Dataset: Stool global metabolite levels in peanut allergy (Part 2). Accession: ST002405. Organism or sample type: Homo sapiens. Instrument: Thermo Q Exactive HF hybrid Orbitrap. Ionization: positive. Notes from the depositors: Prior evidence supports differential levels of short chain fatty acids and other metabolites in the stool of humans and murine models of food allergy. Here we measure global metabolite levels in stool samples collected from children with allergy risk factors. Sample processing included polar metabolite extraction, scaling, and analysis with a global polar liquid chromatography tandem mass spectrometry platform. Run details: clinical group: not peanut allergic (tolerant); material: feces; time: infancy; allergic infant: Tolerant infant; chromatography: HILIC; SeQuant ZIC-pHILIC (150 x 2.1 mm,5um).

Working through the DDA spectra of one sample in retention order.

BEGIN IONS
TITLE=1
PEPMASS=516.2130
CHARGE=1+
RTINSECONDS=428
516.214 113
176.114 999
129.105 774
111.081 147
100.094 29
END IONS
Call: No confident match or formula.

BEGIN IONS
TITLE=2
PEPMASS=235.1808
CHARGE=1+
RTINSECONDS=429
235.181 487 C14H23N2O+ precursor
86.097 999 C5H12N+
58.066 58 C3H8N+
END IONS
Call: Likely formula C14H22N2O ([M+H]+, ion C14H23N2O+). Confidence 0.99.

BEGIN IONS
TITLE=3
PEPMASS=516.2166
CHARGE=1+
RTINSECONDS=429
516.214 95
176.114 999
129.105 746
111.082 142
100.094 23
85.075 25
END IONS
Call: Not annotated.

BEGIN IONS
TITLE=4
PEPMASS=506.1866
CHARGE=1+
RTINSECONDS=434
506.188 102 C21H32NO13+ precursor
471.172 35
166.086 999 C9H12NO2+
120.081 656
103.055 132 C8H7+
END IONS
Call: Formula only (level 4): ion C21H32NO13+; adduct uncertain.

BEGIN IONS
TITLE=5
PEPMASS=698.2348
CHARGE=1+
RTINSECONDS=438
358.135 999 C12H24NO11+
341.108 30
323.097 439 C12H19O10+
305.087 327 C12H17O9+
287.076 441 C12H15O8+
277.092 99 C11H17O8+
213.040 43 C9H9O6+
203.055 62 C8H11O6+
185.045 43 C8H9O5+
143.034 91 C6H7O4+
139.003 74
129.019 46 C5H5O4+
111.008 112 C5H3O3+
87.008 49 C3H3O3+
75.045 53 C3H7O2+
68.998 209 C3HO2+
57.034 118 C3H5O+
END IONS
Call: Likely formula C12H20O11 ([2M+NH4]+, ion C24H44NO22+). This ion alone may not settle the call. Confidence 0.92.

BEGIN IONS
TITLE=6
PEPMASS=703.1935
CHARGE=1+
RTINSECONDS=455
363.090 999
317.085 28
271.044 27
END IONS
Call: Unknown.

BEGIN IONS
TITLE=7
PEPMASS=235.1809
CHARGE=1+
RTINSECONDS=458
235.181 491 C14H23N2O+ precursor
86.097 999 C5H12N+
58.066 54 C3H8N+
END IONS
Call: Likely formula C14H22N2O ([M+H]+, ion C14H23N2O+). Confidence 0.99.

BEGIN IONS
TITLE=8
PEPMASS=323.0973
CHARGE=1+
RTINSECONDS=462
323.097 453 C12H19O10+ precursor
305.087 782 C12H17O9+
287.076 999 C12H15O8+
277.092 138 C11H17O8+
231.050 157 C9H11O7+
213.040 370 C9H9O6+
203.055 78 C8H11O6+
185.045 274 C8H9O5+
157.013 181 C6H5O5+
143.034 203 C6H7O4+
139.003 268
129.018 111 C5H5O4+
117.055 57 C5H9O3+
111.008 266 C5H3O3+
103.039 68 C4H7O3+
75.045 214 C3H7O2+
68.998 521 C3HO2+
57.034 426 C3H5O+
END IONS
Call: Ion formula C12H19O10+; adduct and structure open. Confidence 0.91.

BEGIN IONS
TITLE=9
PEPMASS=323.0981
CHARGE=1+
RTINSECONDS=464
323.097 833 C12H19O10+ precursor
305.087 999 C12H17O9+
287.076 867 C12H15O8+
277.092 182 C11H17O8+
261.097 113 C11H17O7+
231.050 266 C9H11O7+
213.040 360 C9H9O6+
203.055 180 C8H11O6+
185.045 464 C8H9O5+
157.013 212 C6H5O5+
143.034 279 C6H7O4+
139.003 282
129.019 202 C5H5O4+
111.008 314 C5H3O3+
103.040 117 C4H7O3+
75.045 320 C3H7O2+
68.998 622 C3HO2+
57.034 579 C3H5O+
END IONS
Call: Ion formula C12H19O10+; adduct and structure open. Confidence 0.91.

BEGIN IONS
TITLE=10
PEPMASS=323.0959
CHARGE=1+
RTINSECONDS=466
323.097 812 C12H19O10+ precursor
305.087 999 C12H17O9+
287.076 657 C12H15O8+
277.092 136 C11H17O8+
231.050 274 C9H11O7+
213.040 280 C9H9O6+
203.055 173 C8H11O6+
185.045 407 C8H9O5+
157.013 165 C6H5O5+
143.034 227 C6H7O4+
141.055 119 C7H9O3+
139.003 191
129.018 203 C5H5O4+
111.008 274 C5H3O3+
103.040 107 C4H7O3+
75.045 303 C3H7O2+
68.998 529 C3HO2+
57.034 573 C3H5O+
END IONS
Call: Likely formula C12H18O10 ([M+H]+, ion C12H19O10+). Confidence 0.91.
Possible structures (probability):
  O=C(CC(O)(CC(=O)OCC(O)CO)C(=O)O)OCC(O)CO as [M+H-H2O]+ 0.10
  O=C(O)CC(O)(CC(=O)OCC(O)CO)C(=O)OCC(O)CO as [M+H-H2O]+ 0.09
  O=C(CC1(O)CC(=O)OCC(CO)OC1=O)OCC(O)CO as [M+H]+ (in silico) 0.04
  none of these 0.77

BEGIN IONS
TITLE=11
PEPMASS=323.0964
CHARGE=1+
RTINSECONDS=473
323.097 841 C12H19O10+ precursor
305.087 999 C12H17O9+
287.076 286 C12H15O8+
261.097 161 C11H17O7+
231.050 254 C9H11O7+
213.039 148 C9H9O6+
203.055 166 C8H11O6+
185.045 317 C8H9O5+
157.013 139 C6H5O5+
143.034 213 C6H7O4+
141.055 181 C7H9O3+
139.003 161
129.018 214 C5H5O4+
111.008 226 C5H3O3+
103.040 121 C4H7O3+
75.045 267 C3H7O2+
68.998 493 C3HO2+
57.034 486 C3H5O+
END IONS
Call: Likely formula C12H18O10 ([M+H]+, ion C12H19O10+). Confidence 0.91.
Possible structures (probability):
  O=C(CC(O)(CC(=O)OCC(O)CO)C(=O)O)OCC(O)CO as [M+H-H2O]+ 0.10
  O=C(O)CC(O)(CC(=O)OCC(O)CO)C(=O)OCC(O)CO as [M+H-H2O]+ 0.09
  O=C(CC1(O)CC(=O)OCC(CO)OC1=O)OCC(O)CO as [M+H]+ (in silico) 0.04
  none of these 0.77

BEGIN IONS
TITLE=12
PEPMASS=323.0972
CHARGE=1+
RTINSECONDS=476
323.098 762 C12H19O10+ precursor
305.087 999 C12H17O9+
287.076 180 C12H15O8+
261.097 169 C11H17O7+
231.050 274 C9H11O7+
213.040 143 C9H9O6+
203.055 141 C8H11O6+
185.045 334 C8H9O5+
157.013 124 C6H5O5+
143.034 201 C6H7O4+
141.055 192 C7H9O3+
139.003 143
129.019 197 C5H5O4+
113.024 117 C5H5O3+
111.008 188 C5H3O3+
75.045 291 C3H7O2+
68.998 424 C3HO2+
57.034 487 C3H5O+
END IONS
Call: Likely formula C12H18O10 ([M+H]+, ion C12H19O10+). Confidence 0.90.
Possible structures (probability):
  O=C(CC(O)(CC(=O)OCC(O)CO)C(=O)O)OCC(O)CO as [M+H-H2O]+ 0.10
  O=C(O)CC(O)(CC(=O)OCC(O)CO)C(=O)OCC(O)CO as [M+H-H2O]+ 0.09
  O=C(CC1(O)CC(=O)OCC(CO)OC1=O)OCC(O)CO as [M+H]+ (in silico) 0.04
  none of these 0.77

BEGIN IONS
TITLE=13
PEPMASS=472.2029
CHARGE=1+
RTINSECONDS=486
472.202 140 C18H34NO13+ precursor
323.097 20
132.102 999
86.097 520
69.071 78 C5H9+
END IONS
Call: Precursor ion composition C18H34NO13+; no structure assigned.

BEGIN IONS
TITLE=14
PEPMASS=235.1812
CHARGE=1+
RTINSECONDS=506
235.181 481 C14H23N2O+ precursor
86.097 999 C5H12N+
58.066 57 C3H8N+
END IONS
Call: Likely formula C14H22N2O ([M+H]+, ion C14H23N2O+). Confidence 0.99.

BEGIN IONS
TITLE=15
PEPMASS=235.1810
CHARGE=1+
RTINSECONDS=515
235.181 526 C14H23N2O+ precursor
86.097 999 C5H12N+
58.066 53 C3H8N+
END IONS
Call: Likely formula C14H22N2O ([M+H]+, ion C14H23N2O+). Confidence 0.99.

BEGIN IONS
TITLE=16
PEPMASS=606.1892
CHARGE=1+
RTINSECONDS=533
606.188 552 C21H36NO19+ precursor
589.161 81 C21H33O19+
571.151 999 C21H31O18+
553.141 124 C21H29O17+
443.082 80 C18H19O13+
415.089 82
305.087 186 C12H17O9+
287.077 405 C12H15O8+
213.040 179 C9H9O6+
203.055 145 C8H11O6+
185.045 124 C8H9O5+
143.034 210 C6H7O4+
139.002 97
111.008 245 C5H3O3+
87.008 80 C3H3O3+
75.045 95 C3H7O2+
68.998 394 C3HO2+
57.034 212 C3H5O+
END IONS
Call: Likely formula C21H32O19 ([M+NH4]+, ion C21H36NO19+). Likely class: Carboxylic acids and derivatives. Confidence 0.98.
Possible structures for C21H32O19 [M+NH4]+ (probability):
  O=C(CC(O)(CC(=O)OCC(O)COC(=O)CC(O)(CC(=O)OCC(O)CO)C(=O)O)C(=O)O)OCC(O)CO (in silico) 0.17
  O=C(O)CC(O)(CC(=O)OCC(O)COC(=O)CC(O)(CC(=O)OCC(O)CO)C(=O)O)C(=O)OCC(O)CO (in silico) 0.03
  none of these 0.80

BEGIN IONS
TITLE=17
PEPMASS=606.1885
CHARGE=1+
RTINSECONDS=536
606.188 643 C21H36NO19+ precursor
589.161 96 C21H33O19+
571.151 999 C21H31O18+
553.138 105
443.081 86
305.087 215 C12H17O9+
287.076 489 C12H15O8+
277.092 123 C11H17O8+
213.040 203 C9H9O6+
203.055 166 C8H11O6+
185.045 148 C8H9O5+
143.034 260 C6H7O4+
139.003 134
111.008 250 C5H3O3+
87.008 99 C3H3O3+
75.045 107 C3H7O2+
68.998 470 C3HO2+
57.034 241 C3H5O+
END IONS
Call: Likely formula C21H32O19 ([M+NH4]+, ion C21H36NO19+). Likely class: Carboxylic acids and derivatives. Confidence 0.98.
Possible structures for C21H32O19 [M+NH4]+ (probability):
  O=C(CC(O)(CC(=O)OCC(O)COC(=O)CC(O)(CC(=O)OCC(O)CO)C(=O)O)C(=O)O)OCC(O)CO (in silico) 0.17
  O=C(O)CC(O)(CC(=O)OCC(O)COC(=O)CC(O)(CC(=O)OCC(O)CO)C(=O)O)C(=O)OCC(O)CO (in silico) 0.03
  none of these 0.80

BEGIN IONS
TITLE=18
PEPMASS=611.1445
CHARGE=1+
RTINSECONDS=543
611.144 999 C21H32NaO19+ precursor
575.122 21
565.140 152 C20H30NaO17+
519.093 76
477.089 33 C18H21O15+
473.094 28 C19H21O14+
447.111 7 C16H24NaO13+
363.090 142 C12H20NaO11+
317.085 17 C11H18NaO9+
289.052 7
271.042 18 C9H12NaO8+
229.032 26 C7H10NaO7+
209.028 6
111.008 6
78.988 6
78.940 6
77.940 5
58.932 5
END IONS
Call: Likely formula C21H32O19 ([M+Na]+, ion C21H32NaO19+). Likely class: Carboxylic acids and derivatives. This ion alone may not settle the call. Confidence 0.91.

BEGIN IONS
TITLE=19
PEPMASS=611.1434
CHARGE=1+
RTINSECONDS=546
611.144 999 C21H32NaO19+ precursor
575.119 16
565.138 147 C20H30NaO17+
519.092 72
501.085 5
477.086 34 C16H22NaO15+
473.091 21 C17H22NaO14+
431.082 6
363.090 135 C12H20NaO11+
317.084 15 C11H18NaO9+
300.372 16
289.053 7
271.043 16 C9H12NaO8+
229.032 22 C7H10NaO7+
209.051 15
184.137 5
107.877 5
END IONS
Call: Likely formula C21H32O19 ([M+Na]+, ion C21H32NaO19+). Likely class: Carboxylic acids and derivatives. This ion alone may not settle the call. Confidence 0.91.

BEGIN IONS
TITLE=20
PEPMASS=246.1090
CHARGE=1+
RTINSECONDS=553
246.109 999 C9H16N3O5+ precursor
228.097 8
186.088 85 C7H12N3O3+
140.082 30 C6H10N3O+
132.077 89 C4H10N3O2+
131.090 7
127.074 9
126.066 11 C5H8N3O+
114.067 22 C4H8N3O+
107.869 7
99.058 7
90.056 81 C3H8NO2+
87.056 10 C3H7N2O+
86.085 6
86.021 7
85.924 5
85.893 5
71.061 46 C3H7N2+
END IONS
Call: Best ion formula, uncertain: C9H16N3O5+. Confidence 0.54.
Possible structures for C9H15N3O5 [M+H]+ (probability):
  CN(CC(=O)O)C(=N)NCCCC(=O)C(=O)O (in silico) 0.18
  none of these 0.82

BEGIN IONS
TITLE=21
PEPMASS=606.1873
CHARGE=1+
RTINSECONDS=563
606.188 627 C21H36NO19+ precursor
571.151 999 C21H31O18+
553.141 136 C21H29O17+
323.096 121
305.087 301 C12H17O9+
287.076 439 C12H15O8+
231.050 114 C9H11O7+
213.039 198 C9H9O6+
203.055 150 C8H11O6+
185.044 141 C8H9O5+
143.034 243 C6H7O4+
139.003 116
129.019 99 C5H5O4+
111.008 272 C5H3O3+
87.008 103 C3H3O3+
75.045 105 C3H7O2+
68.998 447 C3HO2+
57.034 268 C3H5O+
END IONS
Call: Likely formula C21H32O19 ([M+NH4]+, ion C21H36NO19+). Likely class: Carboxylic acids and derivatives. Confidence 0.98.
Possible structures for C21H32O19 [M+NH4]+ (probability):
  O=C(CC(O)(CC(=O)OCC(O)COC(=O)CC(O)(CC(=O)OCC(O)CO)C(=O)O)C(=O)O)OCC(O)CO (in silico) 0.17
  O=C(O)CC(O)(CC(=O)OCC(O)COC(=O)CC(O)(CC(=O)OCC(O)CO)C(=O)O)C(=O)OCC(O)CO (in silico) 0.03
  none of these 0.80

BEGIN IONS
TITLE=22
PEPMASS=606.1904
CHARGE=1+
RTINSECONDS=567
606.188 675 C21H36NO19+ precursor
589.164 123 C21H33O19+
571.151 999 C21H31O18+
553.141 145 C21H29O17+
323.097 174
305.087 322 C12H17O9+
287.076 357 C12H15O8+
277.092 88 C11H17O8+
213.040 160 C9H9O6+
203.055 168 C8H11O6+
185.045 151 C8H9O5+
143.034 214 C6H7O4+
139.003 120
129.018 97 C5H5O4+
111.008 233 C5H3O3+
75.045 95 C3H7O2+
68.998 510 C3HO2+
57.034 290 C3H5O+
END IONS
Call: Likely formula C21H32O19 ([M+NH4]+, ion C21H36NO19+). Likely class: Carboxylic acids and derivatives. Confidence 0.98.
Possible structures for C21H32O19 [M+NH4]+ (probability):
  O=C(CC(O)(CC(=O)OCC(O)COC(=O)CC(O)(CC(=O)OCC(O)CO)C(=O)O)C(=O)O)OCC(O)CO (in silico) 0.17
  O=C(O)CC(O)(CC(=O)OCC(O)COC(=O)CC(O)(CC(=O)OCC(O)CO)C(=O)O)C(=O)OCC(O)CO (in silico) 0.03
  none of these 0.80

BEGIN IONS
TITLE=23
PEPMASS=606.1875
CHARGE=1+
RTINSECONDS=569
606.188 624 C21H36NO19+ precursor
589.161 92 C21H33O19+
571.151 999 C21H31O18+
553.140 121 C21H29O17+
323.097 162 C12H19O10+
305.087 360 C12H17O9+
287.077 297 C12H15O8+
277.092 105 C11H17O8+
231.051 104 C9H11O7+
213.039 150 C9H9O6+
203.056 137 C8H11O6+
185.045 131 C8H9O5+
143.034 200 C6H7O4+
139.003 88
111.008 196 C5H3O3+
87.008 102 C3H3O3+
68.998 396 C3HO2+
57.034 238 C3H5O+
END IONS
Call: Likely formula C21H32O19 ([M+NH4]+, ion C21H36NO19+). Likely class: Carboxylic acids and derivatives. Confidence 0.98.
Possible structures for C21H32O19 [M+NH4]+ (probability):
  O=C(CC(O)(CC(=O)OCC(O)COC(=O)CC(O)(CC(=O)OCC(O)CO)C(=O)O)C(=O)O)OCC(O)CO (in silico) 0.17
  O=C(O)CC(O)(CC(=O)OCC(O)COC(=O)CC(O)(CC(=O)OCC(O)CO)C(=O)O)C(=O)OCC(O)CO (in silico) 0.03
  none of these 0.80

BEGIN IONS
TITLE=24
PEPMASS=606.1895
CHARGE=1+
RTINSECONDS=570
606.188 645 C21H36NO19+ precursor
571.151 999 C21H31O18+
553.140 143 C21H29O17+
323.097 179
305.087 343 C12H17O9+
287.076 320 C12H15O8+
277.092 96 C11H17O8+
231.050 96 C9H11O7+
213.040 168 C9H9O6+
203.055 151 C8H11O6+
185.044 159 C8H9O5+
143.034 190 C6H7O4+
139.003 97
111.008 214 C5H3O3+
87.008 115 C3H3O3+
75.045 110 C3H7O2+
68.998 444 C3HO2+
57.034 260 C3H5O+
END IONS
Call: Likely formula C21H32O19 ([M+NH4]+, ion C21H36NO19+). Likely class: Carboxylic acids and derivatives. Confidence 0.98.
Possible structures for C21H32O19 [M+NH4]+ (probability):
  O=C(CC(O)(CC(=O)OCC(O)COC(=O)CC(O)(CC(=O)OCC(O)CO)C(=O)O)C(=O)O)OCC(O)CO (in silico) 0.17
  O=C(O)CC(O)(CC(=O)OCC(O)COC(=O)CC(O)(CC(=O)OCC(O)CO)C(=O)O)C(=O)OCC(O)CO (in silico) 0.03
  none of these 0.80

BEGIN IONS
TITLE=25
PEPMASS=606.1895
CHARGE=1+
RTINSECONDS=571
606.188 562 C21H36NO19+ precursor
571.151 999 C21H31O18+
553.142 140 C21H29O17+
323.097 146 C12H19O10+
305.087 293 C12H17O9+
287.076 320 C12H15O8+
277.092 83 C11H17O8+
213.039 164 C9H9O6+
203.055 143 C8H11O6+
185.045 151 C8H9O5+
143.034 221 C6H7O4+
139.003 108
129.018 107 C5H5O4+
111.008 228 C5H3O3+
87.008 103 C3H3O3+
75.045 118 C3H7O2+
68.998 442 C3HO2+
57.034 267 C3H5O+
END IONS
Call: Likely formula C21H32O19 ([M+NH4]+, ion C21H36NO19+). Likely class: Carboxylic acids and derivatives. Confidence 0.98.
Possible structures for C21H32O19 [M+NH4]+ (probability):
  O=C(CC(O)(CC(=O)OCC(O)COC(=O)CC(O)(CC(=O)OCC(O)CO)C(=O)O)C(=O)O)OCC(O)CO (in silico) 0.17
  O=C(O)CC(O)(CC(=O)OCC(O)COC(=O)CC(O)(CC(=O)OCC(O)CO)C(=O)O)C(=O)OCC(O)CO (in silico) 0.03
  none of these 0.80

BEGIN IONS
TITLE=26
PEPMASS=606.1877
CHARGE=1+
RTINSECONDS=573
606.187 603 C21H36NO19+ precursor
571.151 999 C21H31O18+
553.141 128 C21H29O17+
323.098 157 C12H19O10+
305.087 282 C12H17O9+
287.076 276 C12H15O8+
231.050 86 C9H11O7+
213.040 145 C9H9O6+
203.055 114 C8H11O6+
185.045 142 C8H9O5+
143.034 208 C6H7O4+
139.003 91
129.018 91 C5H5O4+
111.008 195 C5H3O3+
87.008 93 C3H3O3+
75.045 89 C3H7O2+
68.998 410 C3HO2+
57.034 252 C3H5O+
END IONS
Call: Likely formula C21H32O19 ([M+NH4]+, ion C21H36NO19+). Likely class: Carboxylic acids and derivatives. Confidence 0.98.
Possible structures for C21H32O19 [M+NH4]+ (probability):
  O=C(CC(O)(CC(=O)OCC(O)COC(=O)CC(O)(CC(=O)OCC(O)CO)C(=O)O)C(=O)O)OCC(O)CO (in silico) 0.17
  O=C(O)CC(O)(CC(=O)OCC(O)COC(=O)CC(O)(CC(=O)OCC(O)CO)C(=O)O)C(=O)OCC(O)CO (in silico) 0.03
  none of these 0.80

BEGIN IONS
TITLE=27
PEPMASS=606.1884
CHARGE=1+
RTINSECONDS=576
606.187 625 C21H36NO19+ precursor
571.151 999 C21H31O18+
553.140 142 C21H29O17+
323.098 173 C12H19O10+
305.087 271 C12H17O9+
287.076 254 C12H15O8+
231.050 96 C9H11O7+
213.040 164 C9H9O6+
203.055 127 C8H11O6+
185.044 135 C8H9O5+
143.034 193 C6H7O4+
139.003 87
129.018 107 C5H5O4+
111.008 227 C5H3O3+
87.008 109 C3H3O3+
75.045 97 C3H7O2+
68.998 459 C3HO2+
57.034 260 C3H5O+
END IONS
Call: Likely formula C21H32O19 ([M+NH4]+, ion C21H36NO19+). Likely class: Carboxylic acids and derivatives. Confidence 0.98.
Possible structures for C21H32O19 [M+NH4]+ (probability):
  O=C(CC(O)(CC(=O)OCC(O)COC(=O)CC(O)(CC(=O)OCC(O)CO)C(=O)O)C(=O)O)OCC(O)CO (in silico) 0.17
  O=C(O)CC(O)(CC(=O)OCC(O)COC(=O)CC(O)(CC(=O)OCC(O)CO)C(=O)O)C(=O)OCC(O)CO (in silico) 0.03
  none of these 0.80

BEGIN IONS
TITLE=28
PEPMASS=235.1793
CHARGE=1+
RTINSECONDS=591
235.181 492 C14H23N2O+ precursor
86.097 999 C5H12N+
58.066 56 C3H8N+
END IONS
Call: Likely formula C14H22N2O ([M+H]+, ion C14H23N2O+). Confidence 0.99.

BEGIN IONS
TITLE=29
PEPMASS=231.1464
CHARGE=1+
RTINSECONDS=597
231.145 999 C9H19N4O3+ precursor
214.119 147 C9H16N3O3+
213.135 23 C9H17N4O2+
175.120 67 C6H15N4O2+
172.097 130 C8H14NO3+
171.112 74
158.093 70 C6H12N3O2+
116.071 55 C5H10NO2+
115.087 49 C5H11N2O+
113.071 29 C5H9N2O+
112.087 43 C5H10N3+
74.061 13 C3H8NO+
74.025 12 C2H4NO2+
72.082 37 C4H10N+
71.050 34 C4H7O+
70.066 303 C4H8N+
60.056 39
57.034 16 C3H5O+
END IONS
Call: Likely formula C9H18N4O3 ([M+H]+, ion C9H19N4O3+). Likely class: Carboxylic acids and derivatives. Confidence 0.95.
